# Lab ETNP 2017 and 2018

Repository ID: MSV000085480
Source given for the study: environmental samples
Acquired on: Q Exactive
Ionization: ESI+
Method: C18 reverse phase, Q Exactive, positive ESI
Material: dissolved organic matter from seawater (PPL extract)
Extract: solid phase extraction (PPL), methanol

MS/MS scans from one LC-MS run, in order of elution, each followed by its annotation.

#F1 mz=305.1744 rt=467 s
107.0855=169 C8H11+
125.0960=378 C8H13O+
135.0805=262 C9H11O+
161.0962=183 C11H13O+
163.0753=433 C10H11O2+
203.1068=181 C13H15O2+
205.1222=327 C13H17O2+
221.1168=194 C13H17O3+
227.1428=185 C16H19O+
245.1537=417 C16H21O2+
249.1120=154 C14H17O4+
259.1686=220 C17H23O2+
287.1642=644 C18H23O3+
305.1743=1000 precursor
ID: Composition C18H25O4+; not identified further. Confidence 1.00.

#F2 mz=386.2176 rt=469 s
133.1012=46
145.1013=49
155.1068=48 C9H15O2+
164.1071=95 C10H14NO+
206.1540=578 C13H20NO+
224.1646=1000 C13H22NO2+
273.1483=58 C17H21O3+
294.1699=122 C16H24NO4+
305.1743=59 C18H25O4+
319.1539=81 C18H23O5+
333.1693=68 C19H25O5+
337.1642=55 C18H25O6+
351.1821=73
368.2602=81
ID: Composition C19H32NO7+; not identified further. Confidence 0.99.

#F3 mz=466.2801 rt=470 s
84.0445=95 C4H6NO+
102.0550=136 C4H8NO2+
107.0854=30
119.0859=34
124.0757=73 C7H10NO+
125.0595=41 C7H9O2+
142.0864=82 C7H12NO2+
222.1499=54
234.1490=105 C14H20NO2+
413.1939=25
430.2599=30
431.2006=51
448.2693=1000 C25H38NO6+
466.2801=674 precursor
ID: Composition C25H40NO7+; not identified further. Confidence 1.00.

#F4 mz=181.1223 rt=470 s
81.0700=17 C6H9+
93.0699=36 C7H9+
95.0855=52 C7H11+
107.0855=101 C8H11+
119.0855=14 C9H11+
121.1012=67 C9H13+
123.0804=17 C8H11O+
125.0596=18 C7H9O2+
135.1167=223 C10H15+
139.0753=37 C8H11O2+
145.1011=54
153.1273=14 C10H17O+
163.1117=178 C11H15O+
181.1222=1000 precursor
ID: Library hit: Dihydroactinidiolide; C11H16O2; [M+H]+; CC1(C)CCCC2(C)OC(=O)C=C12.

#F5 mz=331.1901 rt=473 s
111.0805=159 C7H11O+
145.1010=66
163.1119=60 C11H15O+
177.0892=94
183.1166=76 C14H15+
211.1115=60 C15H15O+
225.1274=66 C16H17O+
253.1589=59 C18H21O+
271.1686=81 C18H23O2+
285.1843=99 C19H25O2+
295.1681=66
313.1451=81
313.1794=175 C20H25O3+
331.1884=1000 precursor
ID: Composition C20H27O4+; not identified further. Confidence 0.99.

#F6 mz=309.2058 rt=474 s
95.0855=188 C7H11+
97.0649=248 C6H9O+
107.0854=89 C8H11+
111.0806=88 C7H11O+
113.0961=461 C7H13O+
133.1014=91
155.1067=1000 C9H15O2+
175.1118=86 C12H15O+
189.1277=87 C13H17O+
217.1224=91
231.1379=141 C15H19O2+
245.1536=101 C16H21O2+
291.1586=135
291.1951=97 C18H27O3+
ID: Composition C18H29O4+; not identified further. Confidence 1.00.

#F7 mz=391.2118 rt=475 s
107.0856=353 C8H11+
119.0854=244 C9H11+
121.1010=213 C9H13+
135.0804=245 C9H11O+
149.0235=1000 C8H5O3+
157.1011=267 C12H13+
159.1171=263 C12H15+
161.0964=247 C11H13O+
171.1164=242 C13H15+
199.1113=219 C14H15O+
313.1796=219 C20H25O3+
327.1950=229 C21H27O3+
373.2017=318 C22H29O5+
391.2118=631 precursor
ID: Composition C22H31O6+; not identified further. Confidence 1.00.

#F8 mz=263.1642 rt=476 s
119.0856=190 C9H11+
143.0856=143 C11H11+
147.0806=148 C10H11O+
157.1011=196 C12H13+
161.0961=185 C11H13O+
171.1164=143 C13H15+
175.1120=147 C12H15O+
189.0912=166 C12H13O2+
203.1065=229 C13H15O2+
203.1432=188 C14H19O+
217.1227=174 C14H17O2+
245.1162=161
245.1536=329 C16H21O2+
263.1642=1000 precursor
ID: Composition C16H23O3+; not identified further. Confidence 1.00.

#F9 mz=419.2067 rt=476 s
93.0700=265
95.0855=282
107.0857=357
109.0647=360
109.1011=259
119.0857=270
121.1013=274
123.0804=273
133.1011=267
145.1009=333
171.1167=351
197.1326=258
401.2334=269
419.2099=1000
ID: No confident match or formula.

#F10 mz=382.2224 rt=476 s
119.0856=229 C9H11+
259.1684=238 C17H23O2+
283.1690=275 C19H23O2+
287.1637=295 C18H23O3+
301.1793=584 C19H25O3+
315.1578=365
319.1541=231 C18H23O5+
319.1899=431 C19H27O4+
329.1743=626 C20H25O4+
333.1702=267 C19H25O5+
347.1476=281
347.1853=1000 C20H27O5+
365.1579=238
365.1960=741 C20H29O6+
ID: Ion C20H32NO6+, likely [M+NH4]+ of C20H28O6; structure open. Confidence 0.96.

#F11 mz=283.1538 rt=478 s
107.0855=625 C8H11+
125.0961=1000 C8H13O+
149.0598=463 C9H9O2+
155.1064=420 C9H15O2+
163.0755=354 C10H11O2+
181.1223=464 C11H17O2+
187.1118=372 C13H15O+
191.1066=499 C12H15O2+
205.1225=750 C13H17O2+
209.0809=330 C11H13O4+
223.0967=539 C12H15O4+
223.1321=1000 C13H19O3+
233.1168=415 C14H17O3+
251.1277=391 C14H19O4+
ID: Composition C15H23O5+; not identified further. Confidence 1.00.

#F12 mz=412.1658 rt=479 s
91.0543=46 C7H7+ benzyl/tropylium
107.0491=428 C7H7O+ hydroxybenzyl
200.0818=146 C11H10N3O+
261.1012=72 C17H13N2O+ (*c1ncc(-c2ccc(O)cc2)nc1Cc1ccccc1)
278.1284=790 C17H16N3O+ (*Nc1ncc(-c2ccc(O)cc2)nc1Cc1ccccc1)
288.1133=97 C18H14N3O+
299.1644=48
317.1743=54
331.1903=42
359.1851=66
363.1825=44
377.1553=47
377.1985=74
412.1654=1000 precursor
ID: Best structure, with high confidence: Coelenteramide, O=C(Cc1ccc(O)cc1)Nc1ncc(-c2ccc(O)cc2)nc1Cc1ccccc1 (C25H21N3O3, [M+H]+). Confidence 0.97.
Possible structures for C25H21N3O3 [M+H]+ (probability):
Coelenteramide, O=C(Cc1ccc(O)cc1)Nc1ncc(-c2ccc(O)cc2)nc1Cc1ccccc1 (0.97)
something else (0.03)

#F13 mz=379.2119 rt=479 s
93.0700=464 C7H9+
107.0857=540 C8H11+
109.0648=797 C7H9O+
109.1013=522 C8H13+
119.0859=578 C9H11+
135.0803=511 C9H11O+
157.1011=567 C12H13+
205.1223=482 C13H17O2+
283.1688=628 C19H23O2+
291.1232=893 C16H19O5+
329.1740=590 C20H25O4+
347.1855=805 C20H27O5+
361.2007=555 C21H29O5+
379.2119=1000 precursor
ID: Ion C21H31O6+, likely [M+H]+ of C21H30O6; structure open. Confidence 0.83.
Possible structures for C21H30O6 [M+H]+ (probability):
COC1C(=O)C2C3(C)C(CC4C(C)CC(=O)C(O)C42C)OC(=O)CC3C1C (0.06)
Nigakilactone a, COC1=CC(C)C2CC3OC(=O)CC4C(C)C(O)C(O)C(C2(C)C1=O)C34C (0.05)
something else (0.89)

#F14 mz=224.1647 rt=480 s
124.0758=16
136.0756=24
150.0912=34 C9H12NO+
152.1070=45 C9H14NO+
163.0992=42
164.1070=262 C10H14NO+
178.1225=53 C11H16NO+
178.1584=16
180.1382=19
206.1540=765 C13H20NO+
224.1646=1000 precursor
ID: Ion C13H22NO2+, likely [M+H]+ of C13H21NO2; structure open. Confidence 0.86.

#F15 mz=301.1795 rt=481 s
119.0855=152 C9H11+
145.1013=165
157.1014=170 C12H13+
159.1169=144 C12H15+
171.1173=151 C13H15+
173.0960=161 C12H13O+
223.1493=156
241.1227=135 C16H17O2+
241.1587=180 C17H21O+
255.1747=192 C18H23O+
265.1581=251 C19H21O+
273.1845=168 C18H25O2+
283.1688=531 C19H23O2+
301.1795=1000 precursor
ID: Composition C19H25O3+; not identified further. Confidence 0.99.

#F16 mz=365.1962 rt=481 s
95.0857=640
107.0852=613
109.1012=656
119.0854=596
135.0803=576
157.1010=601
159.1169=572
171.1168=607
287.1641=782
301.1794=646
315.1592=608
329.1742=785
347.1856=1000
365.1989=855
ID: No confident match or formula.

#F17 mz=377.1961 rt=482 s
93.0701=288 C7H9+
109.0648=269 C7H9O+
119.0854=311 C9H11+
157.1012=328 C12H13+
173.0961=287 C12H13O+
199.1117=255 C14H15O+
281.1530=285 C19H21O2+
299.1636=389 C19H23O3+
313.1798=338 C20H25O3+
327.1589=506 C20H23O4+
341.1746=252 C21H25O4+
345.1695=309 C20H25O5+
359.1851=498 C21H27O5+
377.1953=1000 precursor
ID: Ion C21H29O6+, likely [M+H]+ of C21H28O6; structure open. Confidence 0.87.

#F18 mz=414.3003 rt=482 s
93.0696=83 C7H9+
95.0489=84 C6H7O+
95.0855=80 C7H11+
96.0808=982 C6H10N+
121.1013=82 C9H13+
161.0963=75 C11H13O+
319.1541=89
320.2581=78 C20H34NO2+
347.1491=98
361.2016=90
365.1593=82
379.1738=101
396.2912=188
414.3004=1000 precursor
ID: Composition C26H40NO3+; not identified further. Confidence 0.97.

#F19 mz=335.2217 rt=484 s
81.0700=229 C6H9+
95.0856=304 C7H11+
133.1012=230
159.1169=265 C12H15+
171.1167=292 C13H15+
173.1326=410 C13H17+
205.1223=322 C13H17O2+
217.1224=270 C14H17O2+
219.1380=357 C14H19O2+
243.1380=461
299.2004=476 C20H27O2+
305.2108=606 C19H29O3+
317.2103=1000 C20H29O3+
335.2217=594 precursor
ID: Composition C20H31O4+; not identified further. Confidence 1.00.

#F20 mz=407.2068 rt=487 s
81.0701=347 C6H9+
93.0700=350 C7H9+
95.0855=338 C7H11+
105.0700=333 C8H9+
107.0855=410 C8H11+
109.0647=390 C7H9O+
119.0858=527 C9H11+
123.0806=391 C8H11O+
133.1013=375
135.0803=345 C9H11O+
145.1014=360
343.1901=354 C21H27O4+
389.1952=426 C22H29O6+
407.2073=1000 precursor
ID: Ion C22H31O7+, likely [M+H]+ of C22H30O7; structure open. Likely class: Prenol lipids. Confidence 0.83.

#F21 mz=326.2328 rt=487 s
81.0701=54 C6H9+
93.0700=87 C7H9+
97.0649=62 C6H9O+
107.0856=88 C8H11+
111.0441=84 C6H7O2+
149.1326=690 C11H17+
167.1432=235 C11H19O+
184.1697=388 C11H22NO+
250.2166=51 C16H28NO+
266.2113=440 C16H28NO2+
276.1958=50 C17H26NO2+
294.2061=1000 C17H28NO3+
309.1678=45
326.2312=268 precursor
ID: Composition C18H32NO4+; not identified further. Confidence 1.00.

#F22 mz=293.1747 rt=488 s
121.1010=477 C9H13+
145.1012=548
159.1170=535 C12H15+
173.0964=495 C12H13O+
173.1325=572 C13H17+
187.1117=507 C13H15O+
215.1432=606 C15H19O+
219.1374=470 C14H19O2+
233.1167=514 C14H17O3+
233.1535=579 C15H21O2+
247.1322=553 C15H19O3+
247.1692=480 C16H23O2+
275.1642=947 C17H23O3+
293.1748=1000 precursor
ID: Composition C17H25O4+; not identified further. Confidence 1.00.

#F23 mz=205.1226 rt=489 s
93.0700=80 C7H9+
105.0699=52 C8H9+
107.0856=57 C8H11+
119.0858=50 C9H11+
121.0648=288 C8H9O+
131.0856=70 C10H11+
135.1169=83 C10H15+
145.1013=136
159.1170=227 C12H15+
161.1323=36 C12H17+
163.1120=128 C11H15O+
177.1275=819 C12H17O+
187.1117=94 C13H15O+
205.1226=1000 precursor
ID: Composition C13H17O2+; not identified further. Confidence 1.00.

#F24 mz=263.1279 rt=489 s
119.0855=205 C9H11+
157.1013=247 C12H13+
161.0964=229 C11H13O+
171.1171=208 C13H15+
175.1116=231 C12H15O+
189.0910=335 C12H13O2+
189.1278=203 C13H17O+
199.1118=209 C14H15O+
203.1067=1000 C13H15O2+
217.1226=460 C14H17O2+
227.1070=242 C15H15O2+
245.1174=804 C15H17O3+
245.1537=328
263.1283=388 precursor
ID: Composition C15H19O4+; not identified further. Confidence 1.00.

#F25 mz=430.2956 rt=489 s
81.0337=115 C5H5O+
93.0699=134 C7H9+
95.0492=158 C6H7O+
95.0856=89 C7H11+
96.0808=905 C6H10N+
107.0855=123 C8H11+
109.0649=165 C7H9O+
109.1012=95 C8H13+
112.0757=879 C6H10NO+
119.0856=90 C9H11+
121.0648=122 C8H9O+
121.1012=93 C9H13+
124.0758=99 C7H10NO+
430.2954=1000 precursor
ID: Composition C26H40NO4+; not identified further. Confidence 1.00.

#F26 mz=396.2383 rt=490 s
83.0493=1000 C5H7O+
95.0491=176 C6H7O+
95.0855=200 C7H11+
107.0856=186 C8H11+
121.1012=201 C9H13+
123.0805=180 C8H11O+
163.1119=134 C11H15O+
165.0910=373 C10H13O2+
179.1431=397 C12H19O+
343.1903=144 C21H27O4+
361.1627=164
361.2010=293 C21H29O5+
378.2278=132 C21H32NO5+
396.2362=181 precursor
ID: Composition C21H34NO6+; not identified further. Confidence 1.00.

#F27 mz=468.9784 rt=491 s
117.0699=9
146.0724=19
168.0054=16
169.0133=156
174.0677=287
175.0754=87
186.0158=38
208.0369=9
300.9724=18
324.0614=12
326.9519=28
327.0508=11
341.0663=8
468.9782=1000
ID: Unknown.

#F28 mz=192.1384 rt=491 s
80.0498=35 C5H6N+
83.0857=104 C6H11+
91.0542=36 C7H7+
104.0495=28 C7H6N+
108.0444=32 C6H6NO+
109.0523=162 C6H7NO+•
110.0601=137 C6H8NO+
118.0652=104 C8H8N+
122.0601=391 C7H8NO+
123.0679=76 C7H9NO+•
126.0550=87
136.0758=493 C8H10NO+
150.0914=174 C9H12NO+
192.1384=1000 precursor
ID: Ion C12H18NO+, likely [M+H]+ of C12H17NO; structure open. Confidence 0.88.

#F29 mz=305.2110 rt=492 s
119.0857=390 C9H11+
133.1012=567
145.1012=405
159.1170=383 C12H15+
161.0961=451 C11H13O+
173.1323=374 C13H17+
185.1327=663 C14H17+
201.1274=1000 C14H17O+
203.1431=922 C14H19O+
217.1586=493 C15H21O+
259.1692=378 C17H23O2+
287.1641=588
287.2001=388 C19H27O2+
305.2107=416 precursor
ID: Composition C19H29O3+; not identified further. Confidence 1.00.

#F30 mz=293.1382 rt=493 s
97.0648=233 C6H9O+
141.0546=402 C7H9O3+
149.0599=168 C9H9O2+
165.0547=171 C9H9O3+
187.1118=199 C13H15O+
193.0496=190 C10H9O4+
201.0909=239 C13H13O2+
215.1069=737 C14H15O2+
219.1019=209 C13H15O3+
233.1173=580 C14H17O3+
243.1016=872 C15H15O3+
261.1120=1000 C15H17O4+
275.1275=226 C16H19O4+
293.1379=311 precursor
ID: Composition C16H21O5+; not identified further. Confidence 1.00.

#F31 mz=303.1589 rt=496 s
107.0856=195 C8H11+
119.0857=188 C9H11+
121.1012=191 C9H13+
145.1017=225
167.1068=250 C10H15O2+
171.1165=193 C13H15+
183.1168=187 C14H15+
229.0866=314 C14H13O3+
229.1221=200 C15H17O2+
243.1379=384 C16H19O2+
257.1535=289 C17H21O2+
285.1485=447 C18H21O3+
285.1848=317
303.1583=1000 precursor
ID: Composition C18H23O4+; not identified further. Confidence 1.00.

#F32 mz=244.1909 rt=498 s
81.0701=60 C6H9+
83.0857=72 C6H11+
93.0699=63 C7H9+
95.0856=33
107.0856=61 C8H11+
121.1013=39
149.1326=268 C11H17+
159.1169=53 C12H15+
166.1591=193 C11H20N+
167.1431=133 C11H19O+
177.1275=40 C12H17O+
184.1697=48 C11H22NO+
194.1539=57 C12H20NO+
212.1646=1000 C12H22NO2+
ID: Ion C13H26NO3+, likely [M+H]+ of C13H25NO3; structure open. Likely class: Fatty Acyls. Confidence 1.00.

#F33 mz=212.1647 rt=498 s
81.0701=201 C6H9+
83.0857=363 C6H11+
93.0699=246 C7H9+
95.0856=69 C7H11+
97.0650=77 C6H9O+
107.0855=148 C8H11+
109.1013=76 C8H13+
111.0803=115 C7H11O+
149.1325=559 C11H17+
159.1164=68 C12H15+
166.1591=699 C11H20N+
167.1433=162 C11H19O+
184.1692=74 C11H22NO+
212.1651=1000 precursor
ID: Composition C12H22NO2+; not identified further. Confidence 1.00.
